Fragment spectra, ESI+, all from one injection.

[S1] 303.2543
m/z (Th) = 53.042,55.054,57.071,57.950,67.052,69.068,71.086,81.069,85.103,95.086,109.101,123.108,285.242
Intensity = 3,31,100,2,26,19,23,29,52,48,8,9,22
annotation = -,C4H7+,C4H9+,-,-,C5H9+,C5H11+,C6H9+,C6H13+,C7H11+,C8H13+,-,C17H33O3+ (H2O lost)
Annotation?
[M+H]+ of C17H34O4. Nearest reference: MG 14:0; the fit is partial. Class: monoacylglycerol. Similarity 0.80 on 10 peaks. RT = 27.4 min

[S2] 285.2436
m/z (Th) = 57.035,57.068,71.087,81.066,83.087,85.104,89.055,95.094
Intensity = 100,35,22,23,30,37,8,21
annotation = C3H5O+,C4H9+,C5H11+,-,C6H11+,-,-,-
What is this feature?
Ion formula C17H33O3+; adduct and structure open. RT = 27.4 min

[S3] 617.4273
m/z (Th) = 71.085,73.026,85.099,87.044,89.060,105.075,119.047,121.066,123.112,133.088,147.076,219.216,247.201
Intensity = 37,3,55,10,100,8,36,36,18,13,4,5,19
annotation = C5H11+,-,C6H13+,C4H7O2+,C4H9O2+,-,C8H7O+,C8H9O+,-,-,-,-,-
Which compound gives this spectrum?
[M+H]+ of C33H60O10: Nonoxynol-9, CCCCCCCCCc1ccc(OCCOCCOCCOCCOCCOCCOCCOCCOCCO)cc1, or an isomer much like it. Likely class: Phenol ethers. RT = 27.4 min.
Possible structures for C33H60O10 [M+H]+ (probability): 0.35 Nonoxynol-9, CCCCCCCCCc1ccc(OCCOCCOCCOCCOCCOCCOCCOCCOCCO)cc1; 0.04 CCC(C)CC(C)(CC)c1ccc(OCCOCCOCCOCCOCCOCCOCCOCCOCCO)cc1; 0.61 something else

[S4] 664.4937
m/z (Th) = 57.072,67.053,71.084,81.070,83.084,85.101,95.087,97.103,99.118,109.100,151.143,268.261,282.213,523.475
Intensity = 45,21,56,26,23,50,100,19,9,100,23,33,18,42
annotation = -,C5H7+,C5H11+,C6H9+,C6H11+,C6H13+,C7H11+,-,C7H15+,C8H13+,-,C17H34NO+,-,C33H63O4+
Which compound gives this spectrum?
Fragments are those of a phosphatidylethanolamine. Mass fits PE 30:0, C35H70NO8P, as [M+H]+. RT = 27.5 min

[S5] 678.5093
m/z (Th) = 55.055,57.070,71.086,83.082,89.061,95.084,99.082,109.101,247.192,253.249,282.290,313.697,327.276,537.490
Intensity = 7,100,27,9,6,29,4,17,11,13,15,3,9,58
annotation = C4H7+,C4H9+,C5H11+,-,-,C7H11+,-,C8H13+,C13H27O4+,-,-,-,-,C34H65O4+
Annotation?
phosphatidylethanolamine; PE 31:0; C36H72NO8P; [M+H]+. RT = 27.6 min

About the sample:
Organism or sample type: Nocardia sp.
Instrument: 6530A Q-TOF LC/MS
Preparation in this study: Bacterial extracts at 300 ng/uL, 2 uL injection, reverse phase C18 LC, positive electrospray ionization on an Agilent 6530A Q-TOF.
Latitude and longitude as deposited: 26.59 N, 102.03 W
Strain: CC227C
Study: Mexican Actinobacterial Isolates
Repository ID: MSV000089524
